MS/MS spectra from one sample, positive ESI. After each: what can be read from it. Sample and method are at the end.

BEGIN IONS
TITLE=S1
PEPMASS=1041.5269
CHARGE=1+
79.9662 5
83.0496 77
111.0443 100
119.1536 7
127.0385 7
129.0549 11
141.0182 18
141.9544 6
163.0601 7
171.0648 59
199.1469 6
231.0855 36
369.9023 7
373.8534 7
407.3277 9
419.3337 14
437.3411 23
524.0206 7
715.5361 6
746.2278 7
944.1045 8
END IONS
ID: Ion formula C52H81O21+; adduct and structure open. (p = 0.97). Observed at 6.7 min.

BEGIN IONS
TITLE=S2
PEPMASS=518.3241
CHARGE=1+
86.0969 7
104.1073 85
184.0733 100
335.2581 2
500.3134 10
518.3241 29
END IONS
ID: Ion formula C24H50NNaO7P+; adduct and structure open. Likely class: Glycerophospholipids. Another ion of the same compound would help confirm this. (p = 0.98). Observed at 7.6 min.

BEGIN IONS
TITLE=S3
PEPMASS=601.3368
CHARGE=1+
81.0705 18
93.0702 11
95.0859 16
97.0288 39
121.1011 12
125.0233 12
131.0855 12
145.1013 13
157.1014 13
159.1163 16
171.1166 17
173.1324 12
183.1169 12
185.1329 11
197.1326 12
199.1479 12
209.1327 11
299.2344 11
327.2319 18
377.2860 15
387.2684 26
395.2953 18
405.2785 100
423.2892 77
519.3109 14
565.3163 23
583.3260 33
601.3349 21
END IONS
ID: Ion formula C34H49O9+; adduct and structure open. (p = 0.98). Observed at 7.8 min.

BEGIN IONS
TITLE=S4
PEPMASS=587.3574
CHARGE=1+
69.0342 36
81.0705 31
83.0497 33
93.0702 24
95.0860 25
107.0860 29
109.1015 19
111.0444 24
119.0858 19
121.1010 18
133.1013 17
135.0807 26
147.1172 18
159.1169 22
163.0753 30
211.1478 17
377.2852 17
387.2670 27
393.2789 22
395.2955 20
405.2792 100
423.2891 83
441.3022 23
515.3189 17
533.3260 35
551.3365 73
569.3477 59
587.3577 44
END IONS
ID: Ion formula C34H51O8+; adduct and structure open. (p = 0.98). Observed at 8.0 min.

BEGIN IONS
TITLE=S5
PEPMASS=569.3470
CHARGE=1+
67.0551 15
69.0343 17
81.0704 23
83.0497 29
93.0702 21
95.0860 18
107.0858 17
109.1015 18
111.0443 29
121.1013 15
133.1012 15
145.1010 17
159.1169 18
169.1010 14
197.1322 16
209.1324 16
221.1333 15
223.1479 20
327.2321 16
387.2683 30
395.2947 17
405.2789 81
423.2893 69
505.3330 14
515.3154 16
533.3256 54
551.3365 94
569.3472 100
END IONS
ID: Ion formula C34H49O7+; adduct and structure open. (p = 0.97). Observed at 8.0 min.

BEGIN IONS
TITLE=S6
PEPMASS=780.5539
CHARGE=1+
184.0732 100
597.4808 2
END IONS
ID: Fragments are those of a phosphatidylcholine. Mass fits PC 36:5, C44H78NO8P, as [M+H]+. Observed at 8.1 min.

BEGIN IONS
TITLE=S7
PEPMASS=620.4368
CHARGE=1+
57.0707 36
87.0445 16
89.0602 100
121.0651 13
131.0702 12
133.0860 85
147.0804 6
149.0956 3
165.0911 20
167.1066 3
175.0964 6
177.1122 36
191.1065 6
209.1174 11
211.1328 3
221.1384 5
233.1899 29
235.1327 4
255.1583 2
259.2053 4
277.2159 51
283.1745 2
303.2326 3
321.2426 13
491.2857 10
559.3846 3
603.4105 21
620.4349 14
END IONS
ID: Ion C32H62NO10+, likely [M+NH4]+ of C32H58O10; structure open. (p = 1.00). Observed at 8.2 min.
Candidates for C32H58O10 [M+NH4]+, with the chance of each: Igepal CA, CC(C)(C)CC(C)(C)c1ccc(OCCOCCOCCOCCOCCOCCOCCOCCOCCO)cc1: 0.48; CCCCCCCCc1ccc(OCCOCCOCCOCCOCCOCCOCCOCCOCCO)cc1: 0.10; other: 0.42

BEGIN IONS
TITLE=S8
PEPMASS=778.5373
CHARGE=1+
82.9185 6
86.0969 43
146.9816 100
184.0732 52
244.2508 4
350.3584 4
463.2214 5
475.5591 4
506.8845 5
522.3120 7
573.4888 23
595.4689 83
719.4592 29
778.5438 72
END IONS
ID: Fragments: 146.9816 C2H5NaO4P+, 86.0969 C5H12N+. Ion C42H78NNaO8P+, likely [M+Na]+ of C42H78NO8P; structure open. Likely class: Glycerophospholipids. (p = 0.96). Observed at 8.3 min.

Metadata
Organism listed for the study: Viridiplantae
Acquired on: Orbitrap Fusion
Study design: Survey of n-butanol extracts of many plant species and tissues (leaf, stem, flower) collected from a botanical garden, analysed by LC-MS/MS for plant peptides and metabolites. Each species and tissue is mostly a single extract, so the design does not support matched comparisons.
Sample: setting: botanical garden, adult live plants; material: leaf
Title: UM Matthaei botanical garden & Herbarium
